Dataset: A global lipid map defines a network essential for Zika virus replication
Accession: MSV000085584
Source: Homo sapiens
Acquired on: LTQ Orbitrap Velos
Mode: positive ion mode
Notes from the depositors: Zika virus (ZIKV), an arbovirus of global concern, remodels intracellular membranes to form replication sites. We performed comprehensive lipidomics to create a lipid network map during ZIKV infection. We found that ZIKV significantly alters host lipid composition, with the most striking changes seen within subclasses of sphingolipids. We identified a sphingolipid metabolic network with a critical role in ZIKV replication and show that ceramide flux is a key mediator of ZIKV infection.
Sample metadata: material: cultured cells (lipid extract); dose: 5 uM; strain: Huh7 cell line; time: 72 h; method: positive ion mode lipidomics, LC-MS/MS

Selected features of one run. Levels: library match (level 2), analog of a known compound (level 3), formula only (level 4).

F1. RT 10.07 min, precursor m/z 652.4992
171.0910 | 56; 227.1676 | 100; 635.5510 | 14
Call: Not annotated.

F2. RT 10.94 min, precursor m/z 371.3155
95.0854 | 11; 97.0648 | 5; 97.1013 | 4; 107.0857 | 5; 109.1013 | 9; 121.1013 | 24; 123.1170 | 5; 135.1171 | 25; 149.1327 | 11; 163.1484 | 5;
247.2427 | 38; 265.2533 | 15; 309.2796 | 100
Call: Ion C22H43O4+, likely [M+H]+ of C22H42O4; structure open. Likely class: Fatty Acyls. (p = 1.00).
Ranked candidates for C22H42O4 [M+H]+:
2-(2-hydroxyethoxy)ethyl (Z)-octadec-9-enoate, CCCCCCCCC=CCCCCCCCC(=O)OCCOCCO, p=48%
other, p=52%
Assigned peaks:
95.0854: C7H11+
97.0648: C6H9O+
97.1013: C7H13+
107.0857: C8H11+
109.1013: C8H13+
121.1013: C9H13+
123.1170: C9H15+
135.1171: C10H15+
149.1327: C11H17+
163.1484: C12H19+
265.2533: C18H33O+
309.2796: C20H37O2+ (C2H6O2 lost)

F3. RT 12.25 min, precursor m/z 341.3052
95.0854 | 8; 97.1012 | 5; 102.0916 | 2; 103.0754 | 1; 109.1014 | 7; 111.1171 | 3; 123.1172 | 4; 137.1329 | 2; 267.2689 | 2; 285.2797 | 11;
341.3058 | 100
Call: Composition C21H41O3+; not identified further. Likely class: Glycerolipids. (p = 1.00).
Assigned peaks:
95.0854: C7H11+
97.1012: C7H13+
103.0754: C5H11O2+
109.1014: C8H13+
111.1171: C8H15+
123.1172: C9H15+
137.1329: C10H17+
267.2689: C18H35O+ (C3H6O2 lost)
285.2797: C18H37O2+ (C3H4O lost)
341.3058: precursor

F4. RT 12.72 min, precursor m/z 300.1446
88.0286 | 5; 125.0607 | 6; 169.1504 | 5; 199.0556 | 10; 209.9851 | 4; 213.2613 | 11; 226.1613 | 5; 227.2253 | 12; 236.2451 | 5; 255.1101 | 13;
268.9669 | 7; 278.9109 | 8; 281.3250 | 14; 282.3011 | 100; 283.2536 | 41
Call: No confident match or formula.

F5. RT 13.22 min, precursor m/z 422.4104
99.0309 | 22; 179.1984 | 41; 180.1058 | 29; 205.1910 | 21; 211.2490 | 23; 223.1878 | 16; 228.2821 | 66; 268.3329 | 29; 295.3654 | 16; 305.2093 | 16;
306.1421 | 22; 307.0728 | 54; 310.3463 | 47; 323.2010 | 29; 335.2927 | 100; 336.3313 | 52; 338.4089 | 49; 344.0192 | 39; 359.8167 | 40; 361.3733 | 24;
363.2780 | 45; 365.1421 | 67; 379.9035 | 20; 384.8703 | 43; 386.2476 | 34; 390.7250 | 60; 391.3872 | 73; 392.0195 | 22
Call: No confident match or formula.

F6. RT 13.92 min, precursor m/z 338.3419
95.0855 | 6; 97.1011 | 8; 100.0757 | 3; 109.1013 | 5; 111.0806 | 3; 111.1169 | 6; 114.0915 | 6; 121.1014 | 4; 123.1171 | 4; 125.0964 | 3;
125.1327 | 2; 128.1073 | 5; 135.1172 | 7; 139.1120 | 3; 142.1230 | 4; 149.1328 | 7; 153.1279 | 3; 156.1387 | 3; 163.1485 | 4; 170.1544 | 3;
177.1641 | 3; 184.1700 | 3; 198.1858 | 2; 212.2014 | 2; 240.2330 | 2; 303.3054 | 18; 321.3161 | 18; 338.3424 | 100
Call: [M+H]+ of FA 22:1 amide, C22H43NO; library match, given at the level the spectrum supports. The chain is known only by its carbons and double bonds. (fatty acid amide).
Assigned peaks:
97.1011: C7H13+
109.1013: C8H13+
111.1169: C8H15+
114.0915: C6H12NO+
121.1014: C9H13+
123.1171: C9H15+
125.1327: C9H17+
128.1073: C7H14NO+
135.1172: C10H15+
139.1120: C9H15O+
142.1230: C8H16NO+
149.1328: C11H17+
153.1279: C10H17O+
156.1387: C9H18NO+
163.1485: C12H19+
170.1544: C10H20NO+
177.1641: C13H21+
184.1700: C11H22NO+
198.1858: C12H24NO+
212.2014: C13H26NO+
240.2330: C15H30NO+ (C7H14 lost)
303.3054: C22H39+ (H2O + NH3 lost)
321.3161: C22H41O+ (NH3 lost)
338.3424: precursor

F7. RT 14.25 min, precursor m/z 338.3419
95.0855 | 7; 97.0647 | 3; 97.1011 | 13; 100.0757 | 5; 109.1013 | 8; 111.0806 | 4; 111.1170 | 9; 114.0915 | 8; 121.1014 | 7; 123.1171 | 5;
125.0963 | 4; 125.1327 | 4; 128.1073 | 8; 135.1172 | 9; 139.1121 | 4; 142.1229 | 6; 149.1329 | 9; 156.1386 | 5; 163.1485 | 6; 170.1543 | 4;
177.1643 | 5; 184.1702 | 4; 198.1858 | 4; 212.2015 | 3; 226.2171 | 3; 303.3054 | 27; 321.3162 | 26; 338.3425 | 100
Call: Lipid FA 22:1 amide (C22H43NO, [M+H]+), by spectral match. Belongs to fatty acid amide.
Assigned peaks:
97.1011: C7H13+
109.1013: C8H13+
111.1170: C8H15+
114.0915: C6H12NO+
121.1014: C9H13+
123.1171: C9H15+
125.1327: C9H17+
128.1073: C7H14NO+
135.1172: C10H15+
139.1121: C9H15O+
142.1229: C8H16NO+
149.1329: C11H17+
156.1386: C9H18NO+
163.1485: C12H19+
170.1543: C10H20NO+
177.1643: C13H21+
184.1702: C11H22NO+
198.1858: C12H24NO+
212.2015: C13H26NO+
226.2171: C14H28NO+
303.3054: C22H39+ (H2O + NH3 lost)
321.3162: C22H41O+ (NH3 lost)
338.3425: precursor

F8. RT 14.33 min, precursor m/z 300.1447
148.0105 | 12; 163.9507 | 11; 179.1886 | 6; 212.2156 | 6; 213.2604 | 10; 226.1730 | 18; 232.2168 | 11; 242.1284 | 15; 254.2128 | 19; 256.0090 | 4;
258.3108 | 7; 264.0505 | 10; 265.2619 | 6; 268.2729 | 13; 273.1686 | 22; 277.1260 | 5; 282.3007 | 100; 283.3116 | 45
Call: Not annotated.

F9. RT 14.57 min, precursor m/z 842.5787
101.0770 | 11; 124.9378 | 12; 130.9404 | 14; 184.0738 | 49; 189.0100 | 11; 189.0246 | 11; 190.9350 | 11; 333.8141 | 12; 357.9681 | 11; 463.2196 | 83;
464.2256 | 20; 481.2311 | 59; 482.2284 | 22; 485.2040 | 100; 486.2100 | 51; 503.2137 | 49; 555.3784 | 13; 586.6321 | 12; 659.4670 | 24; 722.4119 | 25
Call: Not annotated.

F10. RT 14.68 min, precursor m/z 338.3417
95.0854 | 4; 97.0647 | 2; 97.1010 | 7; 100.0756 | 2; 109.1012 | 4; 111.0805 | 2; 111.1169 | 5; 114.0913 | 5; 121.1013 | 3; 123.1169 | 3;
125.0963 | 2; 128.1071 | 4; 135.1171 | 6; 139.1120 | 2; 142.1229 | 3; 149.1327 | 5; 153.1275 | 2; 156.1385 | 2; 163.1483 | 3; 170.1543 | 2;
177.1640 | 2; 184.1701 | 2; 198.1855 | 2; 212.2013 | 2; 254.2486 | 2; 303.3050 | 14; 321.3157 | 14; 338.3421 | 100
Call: C22H43NO, seen as [M+H]+: FA 22:1 amide. Class: fatty acid amide.
Assigned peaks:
97.1010: C7H13+
109.1012: C8H13+
111.1169: C8H15+
114.0913: C6H12NO+
121.1013: C9H13+
123.1169: C9H15+
128.1071: C7H14NO+
135.1171: C10H15+
139.1120: C9H15O+
142.1229: C8H16NO+
149.1327: C11H17+
153.1275: C10H17O+
156.1385: C9H18NO+
163.1483: C12H19+
170.1543: C10H20NO+
177.1640: C13H21+
184.1701: C11H22NO+
198.1855: C12H24NO+
212.2013: C13H26NO+
254.2486: C16H32NO+ (C6H12 lost)
303.3050: C22H39+ (H2O + NH3 lost)
321.3157: C22H41O+ (NH3 lost)
338.3421: precursor

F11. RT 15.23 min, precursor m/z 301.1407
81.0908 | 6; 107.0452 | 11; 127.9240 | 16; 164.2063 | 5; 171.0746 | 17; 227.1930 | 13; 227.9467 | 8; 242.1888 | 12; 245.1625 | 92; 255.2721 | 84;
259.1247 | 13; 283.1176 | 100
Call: Not annotated.

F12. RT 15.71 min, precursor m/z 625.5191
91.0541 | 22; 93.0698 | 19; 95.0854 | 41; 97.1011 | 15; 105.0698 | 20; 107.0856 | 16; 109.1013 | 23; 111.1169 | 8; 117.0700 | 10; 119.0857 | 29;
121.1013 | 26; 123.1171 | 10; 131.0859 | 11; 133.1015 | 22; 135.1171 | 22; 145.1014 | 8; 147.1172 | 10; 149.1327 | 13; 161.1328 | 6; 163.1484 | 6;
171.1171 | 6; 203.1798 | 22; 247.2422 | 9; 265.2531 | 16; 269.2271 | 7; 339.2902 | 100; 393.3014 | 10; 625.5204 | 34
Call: Ion C41H69O4+, likely [M+H-H2O]+ of C41H70O5; structure open. Likely class: Glycerolipids. (p = 0.98).
Assigned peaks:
91.0541: C7H7+
93.0698: C7H9+
95.0854: C7H11+
97.1011: C7H13+
105.0698: C8H9+
107.0856: C8H11+
109.1013: C8H13+
111.1169: C8H15+
117.0700: C9H9+
119.0857: C9H11+
121.1013: C9H13+
123.1171: C9H15+
131.0859: C10H11+
133.1015: C10H13+
135.1171: C10H15+
145.1014: C11H13+
147.1172: C11H15+
149.1327: C11H17+
161.1328: C12H17+
163.1484: C12H19+
171.1171: C13H15+
203.1798: C15H23+
247.2422: C18H31+
265.2531: C18H33O+
269.2271: C20H29+
339.2902: C21H39O3+
393.3014: C24H41O4+
625.5204: precursor

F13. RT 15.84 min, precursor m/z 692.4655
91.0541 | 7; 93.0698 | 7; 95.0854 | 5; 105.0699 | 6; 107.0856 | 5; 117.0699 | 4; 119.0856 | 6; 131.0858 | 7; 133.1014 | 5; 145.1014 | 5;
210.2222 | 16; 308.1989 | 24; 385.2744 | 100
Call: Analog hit: PE O-40:7 | [M+H]+ | delta -84.0939 | -C6H12. Ion C39H67NO7P+, neutral C39H66NO7P. Probably C6H12 fewer (shorter chain); the site is not known. The link is tentative.
Assigned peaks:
91.0541: C7H7+
93.0698: C7H9+
95.0854: C7H11+
105.0699: C8H9+
107.0856: C8H11+
117.0699: C9H9+
119.0856: C9H11+
131.0858: C10H11+
133.1014: C10H13+
145.1014: C11H13+
210.2222: C14H28N+
308.1989: C14H31NO4P+
385.2744: C25H37O3+

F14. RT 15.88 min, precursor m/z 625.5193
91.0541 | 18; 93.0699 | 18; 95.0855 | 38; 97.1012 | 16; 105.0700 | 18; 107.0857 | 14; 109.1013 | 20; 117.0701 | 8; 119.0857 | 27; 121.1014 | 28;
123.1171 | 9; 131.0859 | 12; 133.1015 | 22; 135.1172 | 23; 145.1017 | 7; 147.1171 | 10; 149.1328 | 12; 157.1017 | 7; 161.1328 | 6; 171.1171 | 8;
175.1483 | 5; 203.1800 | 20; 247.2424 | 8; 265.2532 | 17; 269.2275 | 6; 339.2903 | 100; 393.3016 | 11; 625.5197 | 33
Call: Ion C41H69O4+, likely [M+H-H2O]+ of C41H70O5; structure open. Likely class: Glycerolipids. (p = 0.98).
Assigned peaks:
91.0541: C7H7+
93.0699: C7H9+
95.0855: C7H11+
97.1012: C7H13+
105.0700: C8H9+
107.0857: C8H11+
109.1013: C8H13+
117.0701: C9H9+
119.0857: C9H11+
121.1014: C9H13+
123.1171: C9H15+
131.0859: C10H11+
133.1015: C10H13+
135.1172: C10H15+
145.1017: C11H13+
147.1171: C11H15+
149.1328: C11H17+
157.1017: C12H13+
161.1328: C12H17+
171.1171: C13H15+
175.1483: C13H19+
203.1800: C15H23+
247.2424: C18H31+
265.2532: C18H33O+
269.2275: C20H29+
339.2903: C21H39O3+
393.3016: C24H41O4+
625.5197: precursor

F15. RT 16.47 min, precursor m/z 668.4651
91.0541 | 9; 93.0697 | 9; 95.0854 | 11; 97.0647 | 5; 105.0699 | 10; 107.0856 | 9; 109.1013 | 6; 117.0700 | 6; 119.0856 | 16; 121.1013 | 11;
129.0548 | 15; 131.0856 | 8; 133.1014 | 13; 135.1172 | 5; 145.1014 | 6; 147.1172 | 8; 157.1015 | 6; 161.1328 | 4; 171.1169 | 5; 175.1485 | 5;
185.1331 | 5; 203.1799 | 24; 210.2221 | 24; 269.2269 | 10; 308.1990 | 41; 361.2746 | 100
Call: Composition C37H67NO7P+; not identified further. Likely class: Glycerophospholipids. (p = 0.94).
Assigned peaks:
91.0541: C7H7+
93.0697: C7H9+
95.0854: C7H11+
97.0647: C6H9O+
105.0699: C8H9+
107.0856: C8H11+
109.1013: C8H13+
117.0700: C9H9+
119.0856: C9H11+
121.1013: C9H13+
129.0548: C6H9O3+
131.0856: C10H11+
133.1014: C10H13+
135.1172: C10H15+
145.1014: C11H13+
147.1172: C11H15+
157.1015: C12H13+
161.1328: C12H17+
171.1169: C13H15+
175.1485: C13H19+
185.1331: C14H17+
203.1799: C15H23+
210.2221: C14H28N+
269.2269: C20H29+
308.1990: C14H31NO4P+
361.2746: C23H37O3+

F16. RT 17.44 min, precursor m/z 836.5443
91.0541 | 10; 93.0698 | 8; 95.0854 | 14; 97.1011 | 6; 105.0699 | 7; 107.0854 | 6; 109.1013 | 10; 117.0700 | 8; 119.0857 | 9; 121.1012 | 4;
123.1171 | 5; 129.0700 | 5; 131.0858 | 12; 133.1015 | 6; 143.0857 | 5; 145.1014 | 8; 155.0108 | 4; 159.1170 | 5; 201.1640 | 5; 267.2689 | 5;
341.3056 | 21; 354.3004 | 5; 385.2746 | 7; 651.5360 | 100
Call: Fragments are those of a phosphatidylserine. Mass fits PS 40:6, C46H78NO10P, as [M+H]+.
Assigned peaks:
91.0541: C7H7+
93.0698: C7H9+
95.0854: C7H11+
97.1011: C7H13+
105.0699: C8H9+
107.0854: C8H11+
109.1013: C8H13+
117.0700: C9H9+
119.0857: C9H11+
121.1012: C9H13+
123.1171: C9H15+
129.0700: C10H9+
131.0858: C10H11+
133.1015: C10H13+
143.0857: C11H11+
145.1014: C11H13+
155.0108: C3H8O5P+
159.1170: C12H15+
201.1640: C15H21+
267.2689: C18H35O+
341.3056: C21H41O3+
354.3004: C21H40NO3+
385.2746: C25H37O3+
651.5360: C43H71O4+

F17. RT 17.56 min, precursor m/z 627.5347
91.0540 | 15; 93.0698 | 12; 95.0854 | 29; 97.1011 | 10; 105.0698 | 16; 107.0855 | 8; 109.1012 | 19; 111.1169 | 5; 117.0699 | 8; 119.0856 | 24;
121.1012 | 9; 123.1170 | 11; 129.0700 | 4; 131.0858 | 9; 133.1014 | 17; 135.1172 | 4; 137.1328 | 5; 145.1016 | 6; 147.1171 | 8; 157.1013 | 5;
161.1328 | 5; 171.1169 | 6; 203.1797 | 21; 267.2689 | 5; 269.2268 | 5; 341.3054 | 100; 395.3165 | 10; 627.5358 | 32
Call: Composition C41H71O4+; not identified further. Likely class: Glycerolipids. (p = 0.96).
Assigned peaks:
91.0540: C7H7+
93.0698: C7H9+
95.0854: C7H11+
97.1011: C7H13+
105.0698: C8H9+
107.0855: C8H11+
109.1012: C8H13+
111.1169: C8H15+
117.0699: C9H9+
119.0856: C9H11+
121.1012: C9H13+
123.1170: C9H15+
129.0700: C10H9+
131.0858: C10H11+
133.1014: C10H13+
135.1172: C10H15+
137.1328: C10H17+
145.1016: C11H13+
147.1171: C11H15+
157.1013: C12H13+
161.1328: C12H17+
171.1169: C13H15+
203.1797: C15H23+
267.2689: C18H35O+
269.2268: C20H29+
341.3054: C21H41O3+
395.3165: C24H43O4+
627.5358: precursor

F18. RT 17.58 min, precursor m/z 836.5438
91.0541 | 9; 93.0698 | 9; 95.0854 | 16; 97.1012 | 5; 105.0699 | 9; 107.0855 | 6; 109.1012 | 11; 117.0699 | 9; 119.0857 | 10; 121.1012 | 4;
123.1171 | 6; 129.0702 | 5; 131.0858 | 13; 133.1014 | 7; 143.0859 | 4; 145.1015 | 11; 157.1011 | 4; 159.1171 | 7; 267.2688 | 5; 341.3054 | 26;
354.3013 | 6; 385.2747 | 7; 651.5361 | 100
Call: PS 40:6, C46H78NO10P, [M+H]+; phosphatidylserine by its class-specific fragments.
Assigned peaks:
91.0541: C7H7+
93.0698: C7H9+
95.0854: C7H11+
97.1012: C7H13+
105.0699: C8H9+
107.0855: C8H11+
109.1012: C8H13+
117.0699: C9H9+
119.0857: C9H11+
121.1012: C9H13+
123.1171: C9H15+
129.0702: C10H9+
131.0858: C10H11+
133.1014: C10H13+
143.0859: C11H11+
145.1015: C11H13+
157.1011: C12H13+
159.1171: C12H15+
267.2688: C18H35O+
341.3054: C21H41O3+
354.3013: C21H40NO3+
385.2747: C25H37O3+
651.5361: C43H71O4+

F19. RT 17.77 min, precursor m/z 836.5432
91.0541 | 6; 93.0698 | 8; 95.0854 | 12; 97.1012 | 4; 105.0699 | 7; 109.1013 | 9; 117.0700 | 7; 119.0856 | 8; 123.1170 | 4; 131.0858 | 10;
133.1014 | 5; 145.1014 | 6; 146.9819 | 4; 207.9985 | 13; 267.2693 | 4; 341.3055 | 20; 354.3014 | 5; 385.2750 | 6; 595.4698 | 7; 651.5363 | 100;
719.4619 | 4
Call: Composition C46H79NO10P+; not identified further. Likely class: Glycerophospholipids. (p = 1.00).
Assigned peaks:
91.0541: C7H7+
93.0698: C7H9+
95.0854: C7H11+
97.1012: C7H13+
105.0699: C8H9+
109.1013: C8H13+
117.0700: C9H9+
119.0856: C9H11+
123.1170: C9H15+
131.0858: C10H11+
133.1014: C10H13+
145.1014: C11H13+
267.2693: C18H35O+
341.3055: C21H41O3+
354.3014: C21H40NO3+
385.2750: C25H37O3+
595.4698: C32H68O7P+
651.5363: C43H71O4+

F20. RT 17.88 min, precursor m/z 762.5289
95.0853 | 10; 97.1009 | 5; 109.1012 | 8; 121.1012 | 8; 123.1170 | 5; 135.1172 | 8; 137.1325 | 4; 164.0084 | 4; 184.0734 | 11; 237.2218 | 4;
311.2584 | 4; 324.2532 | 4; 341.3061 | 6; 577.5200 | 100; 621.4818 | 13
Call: phosphatidylserine; PS 34:1; C40H76NO10P; [M+H]+.
Assigned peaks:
95.0853: C7H11+
97.1009: C7H13+
109.1012: C8H13+
121.1012: C9H13+
123.1170: C9H15+
135.1172: C10H15+
137.1325: C10H17+
237.2218: C16H29O+
311.2584: C19H35O3+
324.2532: C19H34NO3+
341.3061: C21H41O3+
577.5200: C37H69O4+
